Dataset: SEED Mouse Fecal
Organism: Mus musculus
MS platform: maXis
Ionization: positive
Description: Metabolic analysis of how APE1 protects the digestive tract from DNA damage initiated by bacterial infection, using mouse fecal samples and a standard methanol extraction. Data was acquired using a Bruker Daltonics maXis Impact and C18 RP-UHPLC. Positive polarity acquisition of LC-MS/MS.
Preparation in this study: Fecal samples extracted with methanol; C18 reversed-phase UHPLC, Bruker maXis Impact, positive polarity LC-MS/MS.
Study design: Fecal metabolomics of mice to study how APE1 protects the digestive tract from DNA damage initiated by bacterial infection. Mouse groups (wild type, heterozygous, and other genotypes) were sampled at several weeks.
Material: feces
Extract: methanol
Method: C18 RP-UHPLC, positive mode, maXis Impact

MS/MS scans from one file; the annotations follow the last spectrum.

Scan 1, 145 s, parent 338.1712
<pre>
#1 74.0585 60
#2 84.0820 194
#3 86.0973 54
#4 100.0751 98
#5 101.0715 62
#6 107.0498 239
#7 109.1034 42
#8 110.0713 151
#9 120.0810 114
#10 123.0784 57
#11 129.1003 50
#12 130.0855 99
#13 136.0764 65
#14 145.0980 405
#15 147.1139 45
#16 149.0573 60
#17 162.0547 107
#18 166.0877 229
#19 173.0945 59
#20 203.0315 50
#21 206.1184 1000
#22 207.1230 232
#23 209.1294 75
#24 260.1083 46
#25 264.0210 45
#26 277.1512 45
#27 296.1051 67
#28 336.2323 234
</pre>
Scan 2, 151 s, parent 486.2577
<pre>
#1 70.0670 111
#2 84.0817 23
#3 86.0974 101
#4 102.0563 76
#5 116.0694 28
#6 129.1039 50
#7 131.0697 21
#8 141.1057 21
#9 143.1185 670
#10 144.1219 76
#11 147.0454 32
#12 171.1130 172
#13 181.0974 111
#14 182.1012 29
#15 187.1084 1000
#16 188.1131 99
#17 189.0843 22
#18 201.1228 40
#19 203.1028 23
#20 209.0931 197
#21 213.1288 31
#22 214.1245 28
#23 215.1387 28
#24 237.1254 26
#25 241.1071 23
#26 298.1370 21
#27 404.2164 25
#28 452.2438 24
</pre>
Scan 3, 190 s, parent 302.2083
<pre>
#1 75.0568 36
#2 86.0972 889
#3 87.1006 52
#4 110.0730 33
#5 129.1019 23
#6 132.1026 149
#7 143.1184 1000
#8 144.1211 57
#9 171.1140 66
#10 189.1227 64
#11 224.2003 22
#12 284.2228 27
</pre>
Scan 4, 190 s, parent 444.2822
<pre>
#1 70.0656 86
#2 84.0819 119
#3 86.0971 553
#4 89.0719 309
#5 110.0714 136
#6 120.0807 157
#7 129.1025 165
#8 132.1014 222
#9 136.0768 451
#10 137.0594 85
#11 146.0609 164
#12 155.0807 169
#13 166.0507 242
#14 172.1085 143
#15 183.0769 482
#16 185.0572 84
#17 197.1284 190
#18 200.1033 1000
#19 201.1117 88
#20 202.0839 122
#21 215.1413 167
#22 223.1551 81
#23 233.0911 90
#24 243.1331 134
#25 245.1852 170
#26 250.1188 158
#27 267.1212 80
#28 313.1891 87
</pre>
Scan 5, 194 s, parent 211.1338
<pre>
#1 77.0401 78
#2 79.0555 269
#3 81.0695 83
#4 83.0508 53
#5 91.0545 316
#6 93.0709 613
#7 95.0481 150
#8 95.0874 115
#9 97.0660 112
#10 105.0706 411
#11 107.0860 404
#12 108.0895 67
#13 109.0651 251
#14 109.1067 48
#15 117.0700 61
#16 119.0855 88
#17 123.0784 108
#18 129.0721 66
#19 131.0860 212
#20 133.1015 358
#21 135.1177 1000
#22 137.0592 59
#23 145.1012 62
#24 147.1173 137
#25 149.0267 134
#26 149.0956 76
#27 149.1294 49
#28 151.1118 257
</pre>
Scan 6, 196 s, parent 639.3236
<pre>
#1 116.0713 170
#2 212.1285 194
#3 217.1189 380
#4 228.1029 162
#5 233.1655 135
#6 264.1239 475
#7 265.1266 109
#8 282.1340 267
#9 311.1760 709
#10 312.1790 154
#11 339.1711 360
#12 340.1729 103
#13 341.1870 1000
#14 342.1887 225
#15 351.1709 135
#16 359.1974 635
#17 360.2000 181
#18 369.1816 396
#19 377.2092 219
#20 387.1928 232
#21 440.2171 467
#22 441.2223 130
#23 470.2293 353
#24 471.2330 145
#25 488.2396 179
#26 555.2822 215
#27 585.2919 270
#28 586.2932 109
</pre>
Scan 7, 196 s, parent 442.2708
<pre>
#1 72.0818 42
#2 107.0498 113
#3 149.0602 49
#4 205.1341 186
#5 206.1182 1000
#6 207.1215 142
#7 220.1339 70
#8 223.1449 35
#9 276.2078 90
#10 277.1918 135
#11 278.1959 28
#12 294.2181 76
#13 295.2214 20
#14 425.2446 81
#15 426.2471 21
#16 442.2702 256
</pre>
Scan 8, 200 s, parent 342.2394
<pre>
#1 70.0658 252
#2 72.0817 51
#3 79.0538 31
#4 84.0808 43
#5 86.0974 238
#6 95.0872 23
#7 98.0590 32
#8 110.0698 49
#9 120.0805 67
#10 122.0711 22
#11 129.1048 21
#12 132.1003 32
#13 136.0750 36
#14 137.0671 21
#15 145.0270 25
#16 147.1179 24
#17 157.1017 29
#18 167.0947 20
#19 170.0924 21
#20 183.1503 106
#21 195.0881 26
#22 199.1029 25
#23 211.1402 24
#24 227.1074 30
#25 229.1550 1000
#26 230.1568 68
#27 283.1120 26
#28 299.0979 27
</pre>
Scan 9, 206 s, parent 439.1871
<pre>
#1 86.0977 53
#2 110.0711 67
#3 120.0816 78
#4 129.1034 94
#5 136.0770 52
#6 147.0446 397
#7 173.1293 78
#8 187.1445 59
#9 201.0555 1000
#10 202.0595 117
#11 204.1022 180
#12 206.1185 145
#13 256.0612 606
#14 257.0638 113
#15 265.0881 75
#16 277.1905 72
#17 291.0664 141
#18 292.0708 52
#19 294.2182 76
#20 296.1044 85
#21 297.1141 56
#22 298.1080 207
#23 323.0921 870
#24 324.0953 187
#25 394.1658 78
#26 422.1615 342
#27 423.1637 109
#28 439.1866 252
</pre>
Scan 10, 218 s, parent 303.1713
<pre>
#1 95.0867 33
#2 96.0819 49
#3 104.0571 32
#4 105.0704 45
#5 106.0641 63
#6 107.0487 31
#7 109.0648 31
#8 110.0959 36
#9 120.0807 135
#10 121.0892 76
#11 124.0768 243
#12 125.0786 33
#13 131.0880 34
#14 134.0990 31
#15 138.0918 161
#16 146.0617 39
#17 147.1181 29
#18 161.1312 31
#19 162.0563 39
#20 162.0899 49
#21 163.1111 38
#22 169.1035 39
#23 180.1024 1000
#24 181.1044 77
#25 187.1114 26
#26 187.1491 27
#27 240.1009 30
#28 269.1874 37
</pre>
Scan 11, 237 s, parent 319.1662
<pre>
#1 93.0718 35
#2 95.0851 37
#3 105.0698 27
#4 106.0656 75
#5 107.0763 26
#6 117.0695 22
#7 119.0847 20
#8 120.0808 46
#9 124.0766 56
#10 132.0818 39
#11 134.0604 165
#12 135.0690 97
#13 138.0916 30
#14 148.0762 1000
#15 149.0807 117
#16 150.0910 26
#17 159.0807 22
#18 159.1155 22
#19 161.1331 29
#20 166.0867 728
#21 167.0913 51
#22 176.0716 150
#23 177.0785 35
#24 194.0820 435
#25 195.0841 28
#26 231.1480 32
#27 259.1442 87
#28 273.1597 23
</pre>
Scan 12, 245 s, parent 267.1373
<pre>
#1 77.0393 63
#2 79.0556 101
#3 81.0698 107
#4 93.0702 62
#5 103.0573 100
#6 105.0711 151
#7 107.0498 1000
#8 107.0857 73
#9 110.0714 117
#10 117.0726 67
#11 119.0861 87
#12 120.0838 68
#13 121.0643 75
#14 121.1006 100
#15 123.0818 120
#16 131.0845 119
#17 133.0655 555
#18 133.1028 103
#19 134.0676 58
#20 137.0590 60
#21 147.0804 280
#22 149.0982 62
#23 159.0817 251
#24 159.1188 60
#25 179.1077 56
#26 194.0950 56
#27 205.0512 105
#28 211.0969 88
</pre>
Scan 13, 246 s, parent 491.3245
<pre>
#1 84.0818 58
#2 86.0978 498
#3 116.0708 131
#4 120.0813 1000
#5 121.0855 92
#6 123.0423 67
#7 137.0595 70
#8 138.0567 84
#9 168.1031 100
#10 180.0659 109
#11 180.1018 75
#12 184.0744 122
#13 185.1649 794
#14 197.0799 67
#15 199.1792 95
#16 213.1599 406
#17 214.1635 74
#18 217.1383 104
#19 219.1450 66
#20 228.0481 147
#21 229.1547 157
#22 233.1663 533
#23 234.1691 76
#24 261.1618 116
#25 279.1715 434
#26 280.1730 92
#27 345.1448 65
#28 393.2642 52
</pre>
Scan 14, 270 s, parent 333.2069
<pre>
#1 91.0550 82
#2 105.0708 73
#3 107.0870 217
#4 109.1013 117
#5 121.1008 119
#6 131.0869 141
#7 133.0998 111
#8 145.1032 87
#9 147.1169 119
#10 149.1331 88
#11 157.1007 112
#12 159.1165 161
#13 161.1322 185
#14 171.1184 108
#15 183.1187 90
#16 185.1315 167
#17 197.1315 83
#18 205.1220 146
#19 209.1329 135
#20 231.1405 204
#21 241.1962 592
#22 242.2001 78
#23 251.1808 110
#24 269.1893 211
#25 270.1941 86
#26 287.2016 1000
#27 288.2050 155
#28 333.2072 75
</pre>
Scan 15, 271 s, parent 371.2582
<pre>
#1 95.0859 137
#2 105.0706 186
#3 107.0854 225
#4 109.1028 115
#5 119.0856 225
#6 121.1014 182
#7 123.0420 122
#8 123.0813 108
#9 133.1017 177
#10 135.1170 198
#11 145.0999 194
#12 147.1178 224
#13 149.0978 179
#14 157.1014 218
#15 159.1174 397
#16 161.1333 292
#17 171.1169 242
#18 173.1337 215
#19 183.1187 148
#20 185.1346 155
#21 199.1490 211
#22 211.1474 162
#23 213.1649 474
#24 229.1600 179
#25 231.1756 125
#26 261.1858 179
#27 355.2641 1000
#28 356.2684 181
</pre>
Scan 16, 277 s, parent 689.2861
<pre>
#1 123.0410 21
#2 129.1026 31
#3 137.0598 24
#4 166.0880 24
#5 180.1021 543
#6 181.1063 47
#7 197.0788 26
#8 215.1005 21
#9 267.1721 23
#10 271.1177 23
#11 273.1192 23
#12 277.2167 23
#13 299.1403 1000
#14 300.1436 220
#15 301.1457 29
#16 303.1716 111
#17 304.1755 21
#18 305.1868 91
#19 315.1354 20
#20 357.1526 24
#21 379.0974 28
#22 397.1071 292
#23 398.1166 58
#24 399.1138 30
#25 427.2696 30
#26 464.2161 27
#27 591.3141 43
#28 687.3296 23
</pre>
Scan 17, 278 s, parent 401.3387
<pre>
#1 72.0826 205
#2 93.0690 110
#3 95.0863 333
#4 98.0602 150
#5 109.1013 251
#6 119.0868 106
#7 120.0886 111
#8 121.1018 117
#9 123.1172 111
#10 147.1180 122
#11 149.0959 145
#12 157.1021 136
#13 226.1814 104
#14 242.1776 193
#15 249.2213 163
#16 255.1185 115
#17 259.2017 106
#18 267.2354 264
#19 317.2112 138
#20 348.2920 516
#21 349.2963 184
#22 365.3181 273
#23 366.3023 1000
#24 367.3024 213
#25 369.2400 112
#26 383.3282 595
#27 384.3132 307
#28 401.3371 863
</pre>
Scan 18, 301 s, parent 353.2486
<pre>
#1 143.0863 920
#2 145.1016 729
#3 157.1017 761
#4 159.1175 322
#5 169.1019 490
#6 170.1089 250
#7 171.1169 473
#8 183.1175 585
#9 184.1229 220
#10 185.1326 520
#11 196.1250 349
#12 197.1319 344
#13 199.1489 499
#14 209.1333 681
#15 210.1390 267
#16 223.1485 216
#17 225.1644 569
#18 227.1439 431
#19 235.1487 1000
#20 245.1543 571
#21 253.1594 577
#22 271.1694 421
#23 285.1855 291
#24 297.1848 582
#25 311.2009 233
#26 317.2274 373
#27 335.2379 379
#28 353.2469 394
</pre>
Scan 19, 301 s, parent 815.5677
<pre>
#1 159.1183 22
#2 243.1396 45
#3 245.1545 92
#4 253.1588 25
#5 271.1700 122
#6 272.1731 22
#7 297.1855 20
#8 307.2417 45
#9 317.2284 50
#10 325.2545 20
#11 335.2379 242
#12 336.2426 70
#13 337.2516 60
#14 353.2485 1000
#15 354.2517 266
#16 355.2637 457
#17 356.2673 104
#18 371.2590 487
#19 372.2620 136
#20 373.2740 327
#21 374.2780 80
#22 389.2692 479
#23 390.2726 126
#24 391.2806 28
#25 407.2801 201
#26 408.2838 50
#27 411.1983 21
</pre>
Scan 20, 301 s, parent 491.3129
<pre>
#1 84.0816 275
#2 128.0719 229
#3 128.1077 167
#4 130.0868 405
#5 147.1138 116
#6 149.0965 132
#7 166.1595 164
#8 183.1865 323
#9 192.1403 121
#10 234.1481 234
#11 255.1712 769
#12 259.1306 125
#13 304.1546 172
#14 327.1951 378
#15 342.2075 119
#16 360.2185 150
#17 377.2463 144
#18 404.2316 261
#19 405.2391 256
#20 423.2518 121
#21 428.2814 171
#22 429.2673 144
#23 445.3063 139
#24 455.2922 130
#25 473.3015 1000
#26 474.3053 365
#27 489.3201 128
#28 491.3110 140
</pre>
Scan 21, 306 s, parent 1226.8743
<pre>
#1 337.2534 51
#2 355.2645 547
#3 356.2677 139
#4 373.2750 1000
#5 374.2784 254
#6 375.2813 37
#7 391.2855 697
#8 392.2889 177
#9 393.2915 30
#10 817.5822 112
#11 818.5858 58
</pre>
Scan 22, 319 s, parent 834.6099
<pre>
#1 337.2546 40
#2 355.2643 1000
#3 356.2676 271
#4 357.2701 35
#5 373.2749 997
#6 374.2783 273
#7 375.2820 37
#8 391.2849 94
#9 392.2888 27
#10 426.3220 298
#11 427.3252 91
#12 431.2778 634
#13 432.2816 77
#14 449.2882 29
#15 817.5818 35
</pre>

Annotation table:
1 (338.1712): Likely formula C16H23N3O5 ([M+H]+, ion C16H24N3O5+).
Assigned peaks: 84.0820 C5H10N+ | 86.0973 C5H12N+ | 101.0715 C4H9N2O+ | 107.0498 C7H7O+ | 110.0713 C5H8N3+ | 120.0810 C8H10N+ | 136.0764 C8H10NO+ | 145.0980 C6H13N2O2+ | 147.1139 C6H15N2O2+ | 149.0573 C4H9N2O4+ | 162.0547 C9H8NO2+ | 166.0877 C9H12NO2+ | 206.1184 C12H16NO2+
2 (486.2577): Ion formula C21H36N5O8+; adduct and structure open.
Assigned peaks: 86.0974 C5H12N+ | 102.0563 C4H8NO2+ | 143.1185 C7H15N2O+ | 171.1130 C8H15N2O2+ | 181.0974 C9H13N2O2+ | 187.1084 C8H15N2O3+ | 209.0931 C10H13N2O3+
3 (302.2083): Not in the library, but it fragments like ValylIsoleucine (CCC(C)C(NC(=O)C(N)C(C)C)C(=O)O) offset by +71.0371 = +C3H5NO. So [M+H]+ of C14H27N3O4. The scaffold is a hypothesis.
Assigned peaks: 86.0972 C5H12N+ | 129.1019 C6H13N2O+ | 132.1026 C6H14NO2+ | 143.1184 C7H15N2O+
4 (444.2822): Likely formula C20H37N5O6 ([M+H]+, ion C20H38N5O6+).
Assigned peaks: 70.0656 C4H8N+ | 84.0819 C5H10N+ | 86.0971 C5H12N+ | 89.0719 C3H9N2O+ | 110.0714 C5H8N3+ | 120.0807 C8H10N+ | 129.1025 C6H13N2O+ | 136.0768 C8H10NO+ | 137.0594 C8H9O2+ | 146.0609 C9H8NO+ | 155.0807 C5H9N5O+• | 166.0507 C8H8NO3+ | 172.1085 C7H14N3O2+ | 183.0769 C8H11N2O3+ | 185.0572 C7H9N2O4+ | 197.1284 C10H17N2O2+ | 200.1033 C8H14N3O3+ | 202.0839 C7H12N3O4+ | 215.1413 C13H17N3+• | 243.1331 C9H17N5O3+• | 313.1891 C14H25N4O4+
5 (211.1338): Ion formula C12H19O3+; adduct and structure open.
Assigned peaks: 79.0555 C6H7+ | 81.0695 C6H9+ | 91.0545 C7H7+ | 93.0709 C7H9+ | 97.0660 C6H9O+ | 105.0706 C8H9+ | 107.0860 C8H11+ | 109.0651 C7H9O+ | 117.0700 C9H9+ (C3H10O3 lost) | 119.0855 C9H11+ (C3H8O3 lost) | 131.0860 C10H11+ (C2H8O3 lost) | 133.1015 C10H13+ (C2H6O3 lost) | 135.1177 C10H15+ (C2H4O3 lost) | 145.1012 C11H13+ (CH6O3 lost) | 147.1173 C11H15+ (CH2O2 + H2O lost) | 151.1118 C10H15O+ (C2H4O2 lost)
Candidates for C12H18O3 [M+H]+, with the chance of each: Jasmonic acid, CCC=CCC1C(=O)CCC1CC(=O)O (0.18) | none of these (0.82)
6 (639.3236): Likely formula C30H46N4O11 ([M+H]+, ion C30H47N4O11+).
Assigned peaks: 116.0713 C5H10NO2+ | 212.1285 C11H18NO3+ | 217.1189 C9H17N2O4+ | 228.1029 C14H14NO2+ | 233.1655 C14H21N2O+ | 264.1239 C14H18NO4+ | 282.1340 C14H20NO5+ | 311.1760 C19H23N2O2+ | 339.1711 C20H23N2O3+ | 341.1870 C20H25N2O3+ | 351.1709 C21H23N2O3+ | 359.1974 C20H27N2O4+ | 369.1816 C21H25N2O4+ | 377.2092 C20H29N2O5+ | 387.1928 C21H27N2O5+ | 488.2396 C25H34N3O7+
Candidates for C30H46N4O11 [M+H]+, with the chance of each: CC(C)CC(NC(=O)C(Cc1ccccc1)NCC(=O)C(O)C(O)C(O)CO)C(=O)NC(C(=O)N1CCCC1C(=O)O)C(C)O (in silico) (0.15) | none of these (0.85)
7 (442.2708): Likely formula C25H35N3O4 ([M+H]+, ion C25H36N3O4+). Class: Phenols.
Assigned peaks: 72.0818 C4H10N+ | 107.0498 C7H7O+ | 149.0602 C9H9O2+ | 205.1341 C12H17N2O+ | 206.1182 C12H16NO2+ | 220.1339 C13H18NO2+ | 276.2078 C16H26N3O+ | 277.1918 C16H25N2O2+ | 294.2181 C16H28N3O2+ | 425.2446 C25H33N2O4+ (NH3 lost) | 442.2702 C25H36N3O4+ precursor
Candidates for C25H35N3O4 [M+H]+, with the chance of each: NCCCCN(CCCNC(=O)CCc1ccc(O)cc1)C(=O)CCc1ccc(O)cc1 (in silico) (0.11) | O=C(CCc1ccc(O)cc1)NCCCCNCCCNC(=O)CCc1ccc(O)cc1 (in silico) (0.05) | none of these (0.84)
8 (342.2394): Level 3: C17H31N3O4 | [M+H]+ | diprotin A or isomer | CC(CC)C(NC(=O)C1CCCN1C(=O)C(N)C(C)CC)C(=O)O.
Assigned peaks: 70.0658 C4H8N+ | 72.0817 C4H10N+ | 84.0808 C5H10N+ | 86.0974 C5H12N+ | 183.1503 C10H19N2O+ | 229.1550 C11H21N2O3+
9 (439.1871): Ion formula probably C24H27N2O6+.
Assigned peaks: 86.0977 C5H12N+ | 120.0816 C8H10N+ | 129.1034 C6H13N2O+ | 136.0770 C8H10NO+ | 147.0446 C9H7O2+ | 173.1293 C8H17N2O2+ | 187.1445 C9H19N2O2+ | 201.0555 C12H9O3+ | 204.1022 C12H14NO2+ | 206.1185 C12H16NO2+ | 256.0612 C14H10NO4+ | 265.0881 C17H13O3+ | 291.0664 C18H11O4+ | 297.1141 C18H17O4+ | 298.1080 C17H16NO4+ | 323.0921 C19H15O5+ | 394.1658 C23H24NO5+ (CH3NO lost) | 422.1615 C24H24NO6+ (NH3 lost) | 439.1866 C24H27N2O6+ precursor
10 (303.1713): Ion formula C17H23N2O3+; adduct and structure open.
Assigned peaks: 96.0819 C6H10N+ | 105.0704 C8H9+ | 120.0807 C8H10N+ | 124.0768 C7H10NO+ | 138.0918 C8H12NO+ | 180.1024 C10H14NO2+
11 (319.1662): Likely formula C17H22N2O4 ([M+H]+, ion C17H23N2O4+).
Assigned peaks: 106.0656 C7H8N+ | 120.0808 C8H10N+ | 124.0766 C7H10NO+ | 134.0604 C8H8NO+ | 148.0762 C9H10NO+ | 166.0867 C9H12NO2+ | 176.0716 C10H10NO2+ | 194.0820 C10H12NO3+ | 259.1442 C15H19N2O2+ (C2H4O2 lost)
12 (267.1373): Ion formula C18H19O2+; adduct and structure open.
Assigned peaks: 77.0393 C6H5+ | 81.0698 C6H9+ | 93.0702 C7H9+ | 105.0711 C8H9+ | 107.0498 C7H7O+ | 107.0857 C8H11+ | 119.0861 C9H11+ | 121.0643 C8H9O+ | 123.0818 C8H11O+ | 133.0655 C9H9O+ | 147.0804 C10H11O+ | 159.0817 C11H11O+ | 179.1077 C11H15O2+ (C7H4 lost)
13 (491.3245): Likely formula C26H42N4O5 ([M+H]+, ion C26H43N4O5+). Class: Polypeptides.
Assigned peaks: 84.0818 C5H10N+ | 86.0978 C5H12N+ | 116.0708 C5H10NO2+ | 120.0813 C8H10N+ | 137.0595 C8H9O2+ | 168.1031 C9H14NO2+ | 180.0659 C9H10NO3+ | 180.1018 C10H14NO2+ | 185.1649 C10H21N2O+ | 213.1599 C11H21N2O2+ | 219.1450 C8H19N4O3+ | 229.1547 C11H21N2O3+ | 233.1663 C14H21N2O+ | 261.1618 C15H21N2O2+ | 279.1715 C15H23N2O3+
14 (333.2069): Likely formula C20H28O4 ([M+H]+, ion C20H29O4+). Class: Prenol lipids.
Assigned peaks: 91.0550 C7H7+ | 105.0708 C8H9+ | 109.1013 C8H13+ | 121.1008 C9H13+ | 131.0869 C10H11+ | 147.1169 C11H15+ | 149.1331 C11H17+ | 161.1322 C12H17+ | 171.1184 C13H15+ | 183.1187 C14H15+ | 205.1220 C13H17O2+ | 241.1962 C18H25+ (C2H4O4 lost) | 251.1808 C19H23+ (CH6O4 lost) | 287.2016 C19H27O2+ (CH2O2 lost) | 333.2072 C20H29O4+ precursor
15 (371.2582): Level 3: related to the [M+H-2H2O]+ ion of 6a,12a-Dihydroxylithocholic acid, CC(CCC(=O)O)C1CCC2C3CC(O)C4CC(O)CCC4(C)C3CC(O)C12C, with -H2 (-2.0157 Da). That gives C24H35O3+. Treat the relationship as a lead only.
Assigned peaks: 95.0859 C7H11+ | 105.0706 C8H9+ | 107.0854 C8H11+ | 119.0856 C9H11+ | 121.1014 C9H13+ | 133.1017 C10H13+ | 135.1170 C10H15+ | 147.1178 C11H15+ | 157.1014 C12H13+ | 159.1174 C12H15+ | 161.1333 C12H17+ | 171.1169 C13H15+ | 173.1337 C13H17+ | 183.1187 C14H15+ | 199.1490 C15H19+ | 213.1649 C16H21+ | 229.1600 C16H21O+ | 231.1756 C16H23O+ | 261.1858 C17H25O2+
16 (689.2861): Unknown.
17 (401.3387): Likely formula C22H44N2O4 ([M+H]+, ion C22H45N2O4+).
Assigned peaks: 95.0863 C7H11+ | 98.0602 C5H8NO+ | 109.1013 C8H13+ | 119.0868 C9H11+ | 121.1018 C9H13+ | 123.1172 C9H15+ | 147.1180 C11H15+ | 149.0959 C10H13O+ | 157.1021 C12H13+ | 226.1814 C13H24NO2+ | 259.2017 C13H27N2O3+ | 348.2920 C22H38NO2+ (2 H2O + NH3 lost) | 365.3181 C22H41N2O2+ (2 H2O lost) | 366.3023 C22H40NO3+ (H2O + NH3 lost) | 383.3282 C22H43N2O3+ (H2O lost) | 384.3132 C22H42NO4+ (NH3 lost) | 401.3371 C22H45N2O4+ precursor
18 (353.2486): Ion formula C24H33O2+; adduct and structure open. Class: Steroids and steroid derivatives. Possibly formed in the source. Co-elutes with 19, which gives this ion as a fragment: possibly formed in the source.
Assigned peaks: 143.0863 C11H11+ | 145.1016 C11H13+ | 157.1017 C12H13+ | 159.1175 C12H15+ | 169.1019 C13H13+ | 170.1089 C13H14+• | 171.1169 C13H15+ | 183.1175 C14H15+ | 185.1326 C14H17+ | 196.1250 C15H16+• | 199.1489 C15H19+ | 209.1333 C16H17+ | 223.1485 C17H19+ | 225.1644 C17H21+ | 227.1439 C16H19O+ | 235.1487 C18H19+ | 245.1543 C16H21O2+ | 253.1594 C18H21O+ | 271.1694 C18H23O2+ (C6H10 lost) | 285.1855 C19H25O2+ (C5H8 lost) | 297.1848 C20H25O2+ (C4H8 lost) | 311.2009 C21H27O2+ (C3H6 lost) | 317.2274 C24H29+ (2 H2O lost) | 335.2379 C24H31O+ (H2O lost) | 353.2469 C24H33O2+ precursor
19 (815.5677): No confident match or formula.
20 (491.3129): Ion formula probably C27H43N2O6+.
Assigned peaks: 84.0816 C5H10N+ | 128.0719 C6H10NO2+ | 128.1077 C7H14NO+ | 130.0868 C6H12NO2+ | 147.1138 C6H15N2O2+ | 149.0965 C10H13O+ | 166.1595 C11H20N+ | 183.1865 C11H23N2+ | 255.1712 C13H23N2O3+ | 259.1306 C11H19N2O5+ | 304.1546 C17H22NO4+ | 327.1951 C21H27O3+ | 342.2075 C21H28NO3+ | 360.2185 C21H30NO4+ | 377.2463 C21H33N2O4+ | 404.2316 C22H32N2O5+• | 405.2391 C22H33N2O5+ (C5H10O lost) | 423.2518 C22H35N2O6+ (C5H8 lost) | 428.2814 C26H38NO4+ (CH5NO2 lost) | 429.2673 C26H37O5+ (CH6N2O lost) | 445.3063 C26H41N2O4+ (CH2O2 lost) | 455.2922 C27H39N2O4+ (2 H2O lost) | 473.3015 C27H41N2O5+ (H2O lost) | 491.3110 C27H43N2O6+ precursor
21 (1226.8743): Not annotated.
22 (834.6099): Ion formula C48H84NO10+; adduct and structure open. Class: Steroids and steroid derivatives.
Assigned peaks: 355.2643 C24H35O2+ | 373.2749 C24H37O3+ | 391.2849 C24H39O4+ | 426.3220 C24H44NO5+ | 431.2778 C33H35+
